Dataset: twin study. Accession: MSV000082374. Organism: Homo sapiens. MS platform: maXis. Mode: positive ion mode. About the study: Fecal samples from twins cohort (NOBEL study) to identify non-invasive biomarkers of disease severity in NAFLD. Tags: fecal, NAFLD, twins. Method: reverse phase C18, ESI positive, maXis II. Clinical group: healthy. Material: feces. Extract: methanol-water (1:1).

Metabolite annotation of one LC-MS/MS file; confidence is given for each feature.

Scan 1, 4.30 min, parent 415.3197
peak 95.085 / 0.10 [C7H11+]; peak 105.070 / 0.12 [C8H9+]; peak 119.085 / 0.09 [C9H11+]; peak 133.101 / 0.04 [C10H13+]; peak 141.093 / 0.08; peak 145.101 / 0.24 [C11H13+]; peak 148.115 / 0.05; peak 157.099 / 0.04; peak 159.119 / 0.05; peak 165.128 / 0.04; peak 175.147 / 0.08 [C13H19+]; peak 199.154 / 0.06; peak 200.095 / 0.05; peak 201.153 / 0.04; peak 213.165 / 0.05 [C16H21+]; peak 239.177 / 0.11 [C18H23+]; peak 255.212 / 0.06; peak 280.185 / 0.05; peak 289.222 / 0.08; peak 341.269 / 0.05; peak 382.327 / 0.05; peak 397.311 / 1.00 [C27H41O2+ (H2O lost)]; peak 397.911 / 0.04; peak 398.316 / 0.10; peak 399.319 / 0.11; peak 413.263 / 0.06; peak 413.308 / 0.09; peak 415.323 / 0.46 [C27H43O3+ (precursor)]
ID: Ion formula C27H43O3+; adduct and structure open. Class: Steroids and steroid derivatives.

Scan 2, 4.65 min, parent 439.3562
peak 95.086 / 0.09 [C7H11+]; peak 107.087 / 0.08; peak 109.102 / 0.11 [C8H13+]; peak 119.085 / 0.13 [C9H11+]; peak 121.100 / 0.11 [C9H13+]; peak 123.116 / 0.12 [C9H15+]; peak 127.110 / 0.12; peak 133.100 / 0.17 [C10H13+]; peak 135.115 / 0.14; peak 147.117 / 0.12 [C11H15+]; peak 161.132 / 0.18 [C12H17+]; peak 173.132 / 0.07 [C13H17+]; peak 175.148 / 0.11 [C13H19+]; peak 177.127 / 0.13 [C12H17O+]; peak 189.166 / 0.09; peak 191.142 / 0.16 [C13H19O+]; peak 203.179 / 0.38 [C15H23+]; peak 204.184 / 0.08; peak 217.160 / 0.16; peak 219.174 / 0.31 [C15H23O+]; peak 221.189 / 0.35 [C15H25O+]; peak 231.208 / 0.08; peak 247.204 / 0.14 [C17H27O+]; peak 353.282 / 0.08 [C25H37O+ (C5H10O lost)]; peak 397.341 / 0.10; peak 421.348 / 0.47 [C30H45O+ (H2O lost)]; peak 422.351 / 0.16; peak 439.357 / 1.00 [C30H47O2+ (precursor)]
ID: Ion formula C30H47O2+; adduct and structure open.

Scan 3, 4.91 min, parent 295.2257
peak 81.068 / 0.08; peak 83.084 / 0.05; peak 91.054 / 0.08 [C7H7+]; peak 93.068 / 0.14; peak 95.084 / 0.09 [C7H11+]; peak 97.102 / 0.07 [C7H13+]; peak 99.081 / 0.30 [C6H11O+]; peak 107.085 / 0.05 [C8H11+]; peak 121.101 / 0.11 [C9H13+]; peak 135.114 / 0.23; peak 137.093 / 0.04; peak 149.129 / 0.09; peak 151.111 / 0.07 [C10H15O+]; peak 153.129 / 0.08; peak 161.132 / 0.05 [C12H17+]; peak 177.123 / 0.05; peak 179.142 / 1.00 [C12H19O+]; peak 180.146 / 0.23; peak 189.123 / 0.06; peak 231.172 / 0.05; peak 259.204 / 0.05 [C18H27O+ (2 H2O lost)]; peak 277.215 / 0.48 [C18H29O2+ (H2O lost)]; peak 278.221 / 0.05; peak 295.228 / 0.09 [C18H31O3+ (precursor)]
ID: C18H30O3, [M+H]+: FA 18:3;O or an isomer (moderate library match).

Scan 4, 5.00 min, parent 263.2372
peak 81.069 / 0.04 [C6H9+]; peak 83.083 / 0.02; peak 95.086 / 0.04 [C7H11+]; peak 99.990 / 0.02; peak 105.073 / 0.02; peak 109.101 / 0.02 [C8H13+]; peak 122.098 / 0.02; peak 123.114 / 0.02; peak 133.102 / 0.02 [C10H13+]; peak 134.080 / 0.02; peak 137.135 / 0.04; peak 149.127 / 0.03; peak 161.133 / 0.05; peak 163.146 / 0.05; peak 163.172 / 0.02; peak 165.135 / 0.02; peak 165.161 / 0.05; peak 175.142 / 0.02; peak 179.181 / 0.07; peak 191.969 / 0.02; peak 207.131 / 0.02; peak 219.212 / 0.06; peak 223.116 / 0.02; peak 229.130 / 0.02; peak 243.074 / 0.02; peak 245.226 / 0.38 [C18H29+ (H2O lost)]; peak 246.228 / 0.05; peak 263.237 / 1.00 [C18H31O+ (precursor)]
ID: Ion formula C18H31O+; adduct and structure open.

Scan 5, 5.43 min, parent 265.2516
peak 79.054 / 0.10 [C6H7+]; peak 81.070 / 0.11 [C6H9+]; peak 83.085 / 0.20 [C6H11+]; peak 93.069 / 0.04 [C7H9+]; peak 94.913 / 0.02; peak 95.084 / 0.16 [C7H11+]; peak 97.064 / 0.10 [C6H9O+]; peak 97.100 / 0.25 [C7H13+]; peak 107.086 / 0.03 [C8H11+]; peak 109.099 / 0.17; peak 111.081 / 0.06 [C7H11O+]; peak 111.115 / 0.04; peak 121.100 / 0.13 [C9H13+]; peak 123.114 / 0.07; peak 125.097 / 0.03; peak 135.115 / 0.11; peak 137.131 / 0.11 [C10H17+]; peak 149.133 / 0.06; peak 151.148 / 0.04 [C11H19+]; peak 163.146 / 0.06; peak 169.164 / 0.04; peak 177.161 / 0.06; peak 191.181 / 0.06; peak 205.189 / 0.03; peak 247.240 / 0.35 [C18H31+ (H2O lost)]; peak 248.244 / 0.06; peak 263.308 / 0.02; peak 265.250 / 1.00 [C18H33O+ (precursor)]
ID: Ion formula C18H33O+; adduct and structure open.
